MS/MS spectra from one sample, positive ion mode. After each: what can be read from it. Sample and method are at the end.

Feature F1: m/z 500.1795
• Masse 81.070, Int. 100 C6H9+
• Masse 85.029, Int. 23 C4H5O2+
• Masse 95.086, Int. 20 C7H11+
• Masse 97.029, Int. 13 C5H5O2+
• Masse 105.018, Int. 77 C3H5O4+
• Masse 109.029, Int. 9 C6H5O2+
• Masse 117.092, Int. 6
• Masse 127.039, Int. 69 C6H7O3+
• Masse 137.132, Int. 43 C10H17+
• Masse 145.049, Int. 37 C6H9O4+
• Masse 231.050, Int. 43 C9H11O7+
• Masse 248.077, Int. 13 C9H14NO7+
• Masse 249.061, Int. 44 C9H13O8+
• Masse 266.086, Int. 43
• Masse 284.097, Int. 62 C9H18NO9+
• Masse 288.319, Int. 7
What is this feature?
Ion formula C19H34NO12S+; adduct and structure open. RT = 6.8 min

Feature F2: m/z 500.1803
• Masse 81.070, Int. 55 C6H9+
• Masse 85.029, Int. 19 C4H5O2+
• Masse 87.008, Int. 4 C3H3O3+
• Masse 97.029, Int. 16 C5H5O2+
• Masse 105.019, Int. 84 C3H5O4+
• Masse 108.045, Int. 5
• Masse 109.029, Int. 7 C6H5O2+
• Masse 127.039, Int. 56 C6H7O3+
• Masse 137.133, Int. 37 C10H17+
• Masse 145.050, Int. 29 C6H9O4+
• Masse 213.039, Int. 4
• Masse 231.050, Int. 56 C9H11O7+
• Masse 248.076, Int. 16 C9H14NO7+
• Masse 249.060, Int. 61 C9H13O8+
• Masse 266.087, Int. 60 C9H16NO8+
• Masse 284.098, Int. 100 C9H18NO9+
• Masse 329.018, Int. 6 C9H13O11S+
• Masse 364.054, Int. 7 C9H18NO12S+
Best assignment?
Ion formula C19H34NO12S+; adduct and structure open. RT = 6.3 min

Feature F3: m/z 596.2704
• Masse 105.019, Int. 3
• Masse 109.029, Int. 10 C6H5O2+
• Masse 127.039, Int. 9 C6H7O3+
• Masse 145.050, Int. 3
• Masse 231.048, Int. 4
• Masse 239.179, Int. 15 C18H23+
• Masse 257.190, Int. 3
• Masse 285.184, Int. 78 C19H25O2+
• Masse 313.180, Int. 9 C20H25O3+
• Masse 331.190, Int. 100 C20H27O4+
Identity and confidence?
C29H42NO12+; most likely C29H38O12 as [M+NH4]+. No structure assigned. Class: Prenol lipids. RT = 6.5 min

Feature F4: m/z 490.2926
• Masse 86.097, Int. 8 C5H12N+
• Masse 104.107, Int. 87 C5H14NO+
• Masse 184.073, Int. 100 C5H15NO4P+
• Masse 472.282, Int. 9 C24H43NO6P+ (loss of H2O)
• Masse 490.293, Int. 29 C24H45NO7P+ (precursor)
What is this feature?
Level 3: LPC 16:3 | C24H44NO7P | [M+H]+. The chain is known only by its carbons and double bonds. RT = 7.2 min

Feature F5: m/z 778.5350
• Masse 81.071, Int. 3
• Masse 86.097, Int. 39 C5H12N+
• Masse 95.086, Int. 4
• Masse 121.101, Int. 3
• Masse 146.982, Int. 100 C2H5NaO4P+
• Masse 184.073, Int. 49
• Masse 463.221, Int. 6 C23H37NaO6P+
• Masse 500.394, Int. 5
• Masse 522.306, Int. 3
• Masse 573.487, Int. 23
• Masse 595.469, Int. 82
• Masse 719.462, Int. 34 C39H69NaO8P+ (loss of C3H9N)
• Masse 778.540, Int. 35 C42H78NNaO8P+ (precursor)
What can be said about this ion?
C42H78NNaO8P+; most likely C42H78NO8P as [M+Na]+. No structure assigned. Class: Glycerophospholipids. RT = 8.3 min

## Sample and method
Sample origin: Brassica oleracea
Acquired on: Orbitrap Fusion
Setting: botanical garden, adult live plants
Material: leaf
Dataset: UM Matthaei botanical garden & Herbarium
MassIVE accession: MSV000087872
